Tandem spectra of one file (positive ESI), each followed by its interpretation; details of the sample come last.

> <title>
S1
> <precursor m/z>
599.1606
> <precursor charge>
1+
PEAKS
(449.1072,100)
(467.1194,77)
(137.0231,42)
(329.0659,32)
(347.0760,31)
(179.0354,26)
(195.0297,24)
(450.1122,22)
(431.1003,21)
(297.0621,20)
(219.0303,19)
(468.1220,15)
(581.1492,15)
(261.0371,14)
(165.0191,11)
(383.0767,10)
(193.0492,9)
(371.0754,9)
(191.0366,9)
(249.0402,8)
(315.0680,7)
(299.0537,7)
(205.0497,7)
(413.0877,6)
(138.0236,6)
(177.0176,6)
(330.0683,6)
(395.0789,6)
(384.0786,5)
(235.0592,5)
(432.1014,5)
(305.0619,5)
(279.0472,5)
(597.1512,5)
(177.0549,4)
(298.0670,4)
Ion C26H31O16+, likely [M+H]+ of C26H30O16; structure open. (p = 0.98). Eluted at 1.8 min.
Peak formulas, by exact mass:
- m/z 581.1492 C26H29O15+ (H2O lost)
- m/z 467.1194 C21H23O12+
- m/z 449.1072 C21H21O11+
- m/z 371.0754 C19H15O8+
- m/z 347.0760 C17H15O8+
- m/z 329.0659 C17H13O7+
- m/z 299.0537 C16H11O6+
- m/z 235.0592 C12H11O5+
- m/z 205.0497 C11H9O4+
- m/z 193.0492 C10H9O4+
- m/z 177.0549 C10H9O3+
- m/z 177.0176 C9H5O4+
- m/z 137.0231 C7H5O3+

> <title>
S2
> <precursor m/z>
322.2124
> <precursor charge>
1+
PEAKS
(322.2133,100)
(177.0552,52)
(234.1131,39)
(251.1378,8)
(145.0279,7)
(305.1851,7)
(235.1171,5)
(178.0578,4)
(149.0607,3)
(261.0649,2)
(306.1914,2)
Ion C17H28N3O3+, likely [M+H]+ of C17H27N3O3; structure open. (p = 0.96). Eluted at 1.4 min.
Possible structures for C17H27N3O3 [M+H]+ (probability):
- COc1cc(C=CC(=O)NCCCNCCCCN)ccc1O (in silico) (0.18)
- COc1cc(C=CC(=O)NCCCCNCCCN)ccc1O (0.15)
- other (0.67)
Peak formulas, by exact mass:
- m/z 322.2133 C17H28N3O3+ (precursor)
- m/z 305.1851 C17H25N2O3+ (NH3 lost)
- m/z 251.1378 C13H19N2O3+ (C4H9N lost)
- m/z 177.0552 C10H9O3+
- m/z 145.0279 C9H5O2+

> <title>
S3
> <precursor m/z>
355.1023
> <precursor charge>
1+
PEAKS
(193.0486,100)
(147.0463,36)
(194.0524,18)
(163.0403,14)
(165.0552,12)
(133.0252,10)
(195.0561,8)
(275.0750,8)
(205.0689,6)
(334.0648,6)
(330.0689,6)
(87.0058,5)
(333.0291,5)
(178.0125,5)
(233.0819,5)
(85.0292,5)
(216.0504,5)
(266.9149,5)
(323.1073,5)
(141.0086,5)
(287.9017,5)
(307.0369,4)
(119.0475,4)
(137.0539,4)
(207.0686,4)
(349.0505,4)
Ion C16H19O9+, likely [M+H]+ of C16H18O9; structure open. (p = 0.90). Eluted at 1.8 min.
Peak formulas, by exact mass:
- m/z 275.0750 C11H15O8+ (C5H4O lost)
- m/z 193.0486 C10H9O4+
- m/z 165.0552 C9H9O3+
- m/z 85.0292 C4H5O2+

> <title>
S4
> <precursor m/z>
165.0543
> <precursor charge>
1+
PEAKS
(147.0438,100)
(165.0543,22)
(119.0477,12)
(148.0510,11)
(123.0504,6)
Ion formula C9H9O3+; adduct and structure open. Likely class: Cinnamic acids and derivatives. (p = 1.00). Eluted at 1.7 min.
Peak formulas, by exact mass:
- m/z 165.0543 C9H9O3+ (precursor)
- m/z 148.0510 C9H8O2+•
- m/z 147.0438 C9H7O2+ (H2O lost)

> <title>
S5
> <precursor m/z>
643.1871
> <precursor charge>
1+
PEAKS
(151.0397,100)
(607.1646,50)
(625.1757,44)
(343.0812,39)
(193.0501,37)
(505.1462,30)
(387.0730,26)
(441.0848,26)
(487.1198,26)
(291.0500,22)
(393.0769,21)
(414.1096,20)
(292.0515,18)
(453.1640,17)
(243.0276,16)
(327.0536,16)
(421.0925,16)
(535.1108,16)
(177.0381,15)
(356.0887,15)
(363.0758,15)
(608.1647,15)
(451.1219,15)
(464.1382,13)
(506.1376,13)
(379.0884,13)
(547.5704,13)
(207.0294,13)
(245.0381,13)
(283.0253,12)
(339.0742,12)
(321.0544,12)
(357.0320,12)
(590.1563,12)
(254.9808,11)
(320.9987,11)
Formula only (level 4): C28H25F3N8O7, [M+H]+. Eluted at 1.9 min.
Peak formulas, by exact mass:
- m/z 625.1757 C28H24F3N8O6+ (H2O lost)
- m/z 607.1646 C28H22F3N8O5+ (2 H2O lost)
- m/z 590.1563 C28H22F2N7O6+ (H4FNO lost)
- m/z 535.1108 C23H16FN8O7+
- m/z 254.9808 C4HF2N4O7+
- m/z 177.0381 C5H4F3N4+

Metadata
Sample origin: Citrus sinensis
MS platform: maXis 4G
Preparation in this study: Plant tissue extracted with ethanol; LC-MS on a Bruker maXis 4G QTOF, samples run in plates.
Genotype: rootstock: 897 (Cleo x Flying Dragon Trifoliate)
Strain: Ruby Red
Material: Leaf
Hlb disease rating: 3
Health: Sick
Study: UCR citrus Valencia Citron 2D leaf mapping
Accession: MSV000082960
